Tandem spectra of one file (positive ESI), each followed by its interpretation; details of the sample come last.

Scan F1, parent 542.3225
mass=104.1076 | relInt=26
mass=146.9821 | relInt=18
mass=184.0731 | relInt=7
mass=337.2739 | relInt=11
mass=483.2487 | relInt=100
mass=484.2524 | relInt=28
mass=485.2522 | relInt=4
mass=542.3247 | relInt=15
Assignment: Ion C26H50NNaO7P+, likely [M+Na]+ of C26H50NO7P; structure open. Likely class: Glycerophospholipids. Confidence 0.99. Retention time: 409 s.
Peaks:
104.1076 C5H14NO+
146.9821 C2H5NaO4P+
483.2487 C23H41NaO7P+
542.3247 precursor

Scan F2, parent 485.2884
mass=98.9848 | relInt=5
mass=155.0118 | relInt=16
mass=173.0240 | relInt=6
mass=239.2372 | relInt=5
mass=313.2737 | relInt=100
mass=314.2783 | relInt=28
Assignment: LPG 16:0, C22H45O9P, [M+H]+ (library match). Retention time: 426 s.
Peaks:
239.2372 C16H31O+
313.2737 C19H37O3+

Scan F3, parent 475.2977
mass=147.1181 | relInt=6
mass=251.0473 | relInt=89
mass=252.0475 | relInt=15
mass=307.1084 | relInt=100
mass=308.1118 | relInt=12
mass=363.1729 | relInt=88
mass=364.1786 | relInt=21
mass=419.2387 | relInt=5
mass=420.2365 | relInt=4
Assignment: Ion C28H44O4P+, likely [M+H]+ of C28H43O4P; structure open. Confidence 0.90. Retention time: 494 s.
Peaks:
147.1181 C11H15+
251.0473 C12H12O4P+
307.1084 C16H20O4P+
363.1729 C20H28O4P+
Chance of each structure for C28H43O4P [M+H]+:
bis(2,4-ditert-butylphenyl) hydrogen phosphate, CC(C)(C)c1ccc(OP(=O)(O)Oc2ccc(C(C)(C)C)cc2C(C)(C)C)c(C(C)(C)C)c1 (30%)
bis(2,6-ditert-butylphenyl) hydrogen phosphate, CC(C)(C)c1cccc(C(C)(C)C)c1OP(=O)(O)Oc1c(C(C)(C)C)cccc1C(C)(C)C (7%)
CC(C)(C)CC(C)(C)c1ccc(OP(=O)(O)Oc2ccc(C(C)(C)CC(C)(C)C)cc2)cc1 (4%)
bis(3,5-ditert-butylphenyl) hydrogen phosphate, CC(C)(C)c1cc(OP(=O)(O)Oc2cc(C(C)(C)C)cc(C(C)(C)C)c2)cc(C(C)(C)C)c1 (3%)
other (56%)

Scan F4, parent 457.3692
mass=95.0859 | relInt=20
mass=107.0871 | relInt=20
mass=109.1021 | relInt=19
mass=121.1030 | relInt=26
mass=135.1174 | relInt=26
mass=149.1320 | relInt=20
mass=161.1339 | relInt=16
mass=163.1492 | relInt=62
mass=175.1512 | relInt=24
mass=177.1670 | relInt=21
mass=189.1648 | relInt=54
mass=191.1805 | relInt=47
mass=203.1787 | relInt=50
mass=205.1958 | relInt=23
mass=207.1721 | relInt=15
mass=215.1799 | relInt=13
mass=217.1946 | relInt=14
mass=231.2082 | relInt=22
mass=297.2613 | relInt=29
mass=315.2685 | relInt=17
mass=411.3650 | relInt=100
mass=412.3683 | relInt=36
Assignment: Ion C30H49O3+, likely [M+H]+ of C30H48O3; structure open. Confidence 0.94. Retention time: 502 s.
Peaks:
95.0859 C7H11+
109.1021 C8H13+
135.1174 C10H15+
149.1320 C11H17+
163.1492 C12H19+
189.1648 C14H21+
191.1805 C14H23+
203.1787 C15H23+
205.1958 C15H25+
215.1799 C16H23+
217.1946 C16H25+
315.2685 C22H35O+
411.3650 C29H47O+
Chance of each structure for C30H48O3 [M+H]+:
Oleanolic acid, CC1(C)CCC2(C(=O)O)CCC3(C)C(=CCC4C5(C)CCC(O)C(C)(C)C5CCC43C)C2C1 (30%)
Ursolic acid, CC1CCC2(C(=O)O)CCC3(C)C(=CCC4C5(C)CCC(O)C(C)(C)C5CCC43C)C2C1C (15%)
CC(C)=C1CCC2(C(=O)O)CCC3(C)C(CCC4C5(C)CCC(O)C(C)(C)C5CCC43C)C12 (8%)
28-oxoallobetulin, CC1(C)CCC23CCC4(C)C(CCC5C6(C)CCC(O)C(C)(C)C6CCC54C)C2C1OC3=O (4%)
Maprounic acid, CC1(C)CCC2(C(=O)O)CC=C3C(C)(CCC4C3(C)CCC3C(C)(C)C(O)CCC43C)C2C1 (3%)
other (40%)

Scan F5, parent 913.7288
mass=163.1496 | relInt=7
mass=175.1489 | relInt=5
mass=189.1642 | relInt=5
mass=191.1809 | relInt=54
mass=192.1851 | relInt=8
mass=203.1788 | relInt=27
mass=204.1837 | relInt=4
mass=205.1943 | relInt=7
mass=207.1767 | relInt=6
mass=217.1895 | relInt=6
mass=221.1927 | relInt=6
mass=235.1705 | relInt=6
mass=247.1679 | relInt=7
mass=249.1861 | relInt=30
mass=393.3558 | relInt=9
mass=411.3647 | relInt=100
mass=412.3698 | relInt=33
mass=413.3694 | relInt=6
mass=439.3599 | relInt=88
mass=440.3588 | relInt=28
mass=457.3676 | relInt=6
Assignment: Composition C60H97O6+; not identified further. Confidence 0.96. Retention time: 503 s.
Peaks:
175.1489 C13H19+
189.1642 C14H21+
191.1809 C14H23+
203.1788 C15H23+
205.1943 C15H25+
235.1705 C15H23O2+
249.1861 C16H25O2+
411.3647 C29H47O+
439.3599 C30H47O2+
457.3676 C30H49O3+

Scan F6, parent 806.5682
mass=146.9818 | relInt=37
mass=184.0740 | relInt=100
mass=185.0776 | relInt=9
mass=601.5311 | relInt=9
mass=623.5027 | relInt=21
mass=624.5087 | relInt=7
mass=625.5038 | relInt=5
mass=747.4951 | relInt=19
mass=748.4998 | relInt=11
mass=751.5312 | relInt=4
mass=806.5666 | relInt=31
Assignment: Ion C46H81NO8P+, likely [M+H]+ of C46H80NO8P; structure open. Likely class: Glycerophospholipids. Confidence 0.93. Retention time: 536 s.
Peaks:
184.0740 C5H15NO4P+
601.5311 C36H74O4P+
747.4951 C43H72O8P+
806.5666 precursor

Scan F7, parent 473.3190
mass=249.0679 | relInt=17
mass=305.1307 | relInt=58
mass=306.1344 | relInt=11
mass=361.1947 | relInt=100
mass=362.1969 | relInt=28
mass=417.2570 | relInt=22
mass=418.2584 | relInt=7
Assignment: Ion C29H46O3P+, likely [M+H]+ of C29H45O3P; structure open. Confidence 0.94. Retention time: 586 s.
Peaks:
249.0679 C13H14O3P+
305.1307 C17H22O3P+
361.1947 C21H30O3P+
417.2570 C25H38O3P+
Chance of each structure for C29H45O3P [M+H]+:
CC(C)(C)c1ccc(OP(C)(=O)Oc2ccc(C(C)(C)C)cc2C(C)(C)C)c(C(C)(C)C)c1 (25%)
bis(2,4-ditert-butylphenyl) methyl phosphite, COP(Oc1ccc(C(C)(C)C)cc1C(C)(C)C)Oc1ccc(C(C)(C)C)cc1C(C)(C)C (14%)
Cc1cc(C(C)(C)C)c(OP(O)Oc2ccc(C(C)(C)C)cc2C(C)(C)C)c(C(C)(C)C)c1 (11%)
other (50%)

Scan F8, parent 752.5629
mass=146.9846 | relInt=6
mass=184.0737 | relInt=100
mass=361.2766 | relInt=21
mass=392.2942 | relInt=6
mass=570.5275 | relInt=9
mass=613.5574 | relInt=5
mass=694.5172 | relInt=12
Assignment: Composition C43H79NO7P+; not identified further. Confidence 0.95. Retention time: 591 s.
Peaks:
146.9846 C4H4O4P+
184.0737 C5H15NO4P+
570.5275 C38H68NO2+
613.5574 C41H73O3+
694.5172 C40H73NO6P+

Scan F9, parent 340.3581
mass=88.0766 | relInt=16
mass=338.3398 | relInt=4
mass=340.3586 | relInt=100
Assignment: Ion C22H46NO+, likely [M+H]+ of C22H45NO; structure open. Confidence 0.93. Retention time: 600 s.
Peaks:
88.0766 C4H10NO+
340.3586 precursor
Chance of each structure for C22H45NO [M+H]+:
4-octadecylmorpholine, CCCCCCCCCCCCCCCCCCN1CCOCC1 (15%)
N-octadecylbutanamide, CCCCCCCCCCCCCCCCCCNC(=O)CCC (4%)
other (81%)

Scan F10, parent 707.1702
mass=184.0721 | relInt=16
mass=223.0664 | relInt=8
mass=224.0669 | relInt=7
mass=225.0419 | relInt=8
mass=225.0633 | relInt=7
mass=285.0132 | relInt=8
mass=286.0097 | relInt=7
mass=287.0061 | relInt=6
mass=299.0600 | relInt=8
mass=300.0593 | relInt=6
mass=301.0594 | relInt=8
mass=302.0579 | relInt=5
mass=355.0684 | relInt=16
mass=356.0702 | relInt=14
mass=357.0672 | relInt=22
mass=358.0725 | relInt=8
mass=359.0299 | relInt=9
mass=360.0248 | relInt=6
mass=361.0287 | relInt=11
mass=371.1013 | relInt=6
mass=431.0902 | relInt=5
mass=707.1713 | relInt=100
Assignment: No confident match or formula. Retention time: 602 s.

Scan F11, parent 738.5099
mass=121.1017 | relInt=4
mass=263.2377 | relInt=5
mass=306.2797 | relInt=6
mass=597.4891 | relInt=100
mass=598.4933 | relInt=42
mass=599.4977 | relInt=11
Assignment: phosphatidylethanolamine; PE 36:5; C41H72NO8P; [M+H]+. Only the total of carbons and double bonds is known. Retention time: 607 s.
Peaks:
121.1017 C9H13+
263.2377 C18H31O+
306.2797 C20H36NO+
597.4891 C39H65O4+

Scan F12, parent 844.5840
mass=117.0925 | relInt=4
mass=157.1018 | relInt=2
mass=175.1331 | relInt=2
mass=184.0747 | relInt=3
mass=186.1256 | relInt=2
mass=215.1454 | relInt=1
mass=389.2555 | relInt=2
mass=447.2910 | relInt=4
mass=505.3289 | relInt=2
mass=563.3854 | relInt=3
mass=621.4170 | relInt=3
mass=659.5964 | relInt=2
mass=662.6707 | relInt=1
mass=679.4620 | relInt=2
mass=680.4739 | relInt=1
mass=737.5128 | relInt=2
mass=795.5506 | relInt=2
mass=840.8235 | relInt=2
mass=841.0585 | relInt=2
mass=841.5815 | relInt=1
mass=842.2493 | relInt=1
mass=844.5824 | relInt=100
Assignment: Formula only (level 4): ion C49H83NO8P+; adduct uncertain. Retention time: 627 s.
Peaks:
157.1018 C12H13+
175.1331 C9H19O3+
184.0747 C5H15NO4P+
447.2910 C30H39O3+
505.3289 C26H50O7P+
563.3854 C33H56O5P+
659.5964 C43H79O4+
737.5128 C42H74O8P+
844.5824 precursor

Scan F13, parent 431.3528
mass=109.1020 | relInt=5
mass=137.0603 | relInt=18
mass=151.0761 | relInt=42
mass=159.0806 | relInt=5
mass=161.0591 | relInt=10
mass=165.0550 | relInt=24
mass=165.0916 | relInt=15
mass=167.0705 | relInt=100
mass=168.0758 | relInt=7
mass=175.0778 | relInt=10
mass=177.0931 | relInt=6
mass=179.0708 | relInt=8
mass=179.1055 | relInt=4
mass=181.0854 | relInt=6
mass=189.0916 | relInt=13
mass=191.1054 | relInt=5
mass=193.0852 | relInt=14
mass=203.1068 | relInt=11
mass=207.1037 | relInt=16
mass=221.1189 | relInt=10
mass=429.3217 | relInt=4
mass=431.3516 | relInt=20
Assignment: Ion formula probably C28H47O3+. Confidence 0.72. Retention time: 635 s.
Peaks:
109.1020 C8H13+
137.0603 C8H9O2+
151.0761 C9H11O2+
159.0806 C11H11O+
161.0591 C10H9O2+
165.0550 C9H9O3+
165.0916 C10H13O2+
167.0705 C9H11O3+
179.0708 C10H11O3+
181.0854 C10H13O3+
189.0916 C12H13O2+
193.0852 C11H13O3+
203.1068 C13H15O2+
221.1189 C13H17O3+
431.3516 precursor

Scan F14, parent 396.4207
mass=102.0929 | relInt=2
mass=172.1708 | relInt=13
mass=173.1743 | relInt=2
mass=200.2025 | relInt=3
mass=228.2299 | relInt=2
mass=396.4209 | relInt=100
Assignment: Ion C26H54NO+, likely [M+H]+ of C26H53NO; structure open. Confidence 0.91. Retention time: 649 s.
Peaks:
172.1708 C10H22NO+
200.2025 C12H26NO+
396.4209 precursor
Chance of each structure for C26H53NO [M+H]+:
N-hexadecyldecanamide, CCCCCCCCCCCCCCCCNC(=O)CCCCCCCCC (21%)
N-octyloctadecanamide, CCCCCCCCCCCCCCCCCC(=O)NCCCCCCCC (17%)
16-methyl-N-octylheptadecanamide, CCCCCCCCNC(=O)CCCCCCCCCCCCCCC(C)C (10%)
other (52%)

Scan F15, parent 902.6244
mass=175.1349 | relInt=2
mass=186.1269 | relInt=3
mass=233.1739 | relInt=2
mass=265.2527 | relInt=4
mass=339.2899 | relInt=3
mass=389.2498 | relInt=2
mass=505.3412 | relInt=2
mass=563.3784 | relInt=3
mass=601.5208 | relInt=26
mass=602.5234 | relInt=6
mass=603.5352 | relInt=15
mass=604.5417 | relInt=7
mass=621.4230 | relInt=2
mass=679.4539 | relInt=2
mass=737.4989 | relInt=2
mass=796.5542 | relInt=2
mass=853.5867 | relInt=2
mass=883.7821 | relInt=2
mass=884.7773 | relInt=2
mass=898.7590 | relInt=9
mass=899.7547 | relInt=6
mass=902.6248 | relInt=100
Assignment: No annotation. Retention time: 651 s.

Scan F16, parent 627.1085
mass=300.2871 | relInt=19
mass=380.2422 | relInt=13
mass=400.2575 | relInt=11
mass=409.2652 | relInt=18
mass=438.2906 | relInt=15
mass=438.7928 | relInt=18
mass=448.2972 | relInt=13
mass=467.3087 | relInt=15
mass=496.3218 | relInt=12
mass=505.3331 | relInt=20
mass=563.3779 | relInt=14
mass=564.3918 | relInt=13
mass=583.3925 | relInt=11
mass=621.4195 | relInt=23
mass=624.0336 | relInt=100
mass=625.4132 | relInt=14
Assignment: Unknown. Retention time: 663 s.

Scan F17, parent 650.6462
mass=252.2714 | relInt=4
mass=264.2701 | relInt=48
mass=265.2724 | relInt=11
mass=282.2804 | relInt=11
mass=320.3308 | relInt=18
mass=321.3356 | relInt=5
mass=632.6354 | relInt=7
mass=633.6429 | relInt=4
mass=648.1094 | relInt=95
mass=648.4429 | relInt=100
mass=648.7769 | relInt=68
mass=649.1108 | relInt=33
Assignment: Fragments are those of a ceramide. Mass fits Cer 42:1;O2, C42H83NO3, as [M+H]+. Sum composition; the individual chains are not resolved. Retention time: 676 s.
Peaks:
264.2701 C18H34N+
282.2804 C18H36NO+
320.3308 C22H42N+
632.6354 C42H82NO2+

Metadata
Source given for the study: food metagenome
MS platform: maXis
Food description: mazuri maned wold diet 43
Extract: ethanol
Method: C18 RP-UHPLC, positive mode LC-MS/MS, Bruker maXis Impact
Material: Grain_mixtures_zoo_foods_other_plant
Project: GFOP - Food - Plate22 grain complex
Repository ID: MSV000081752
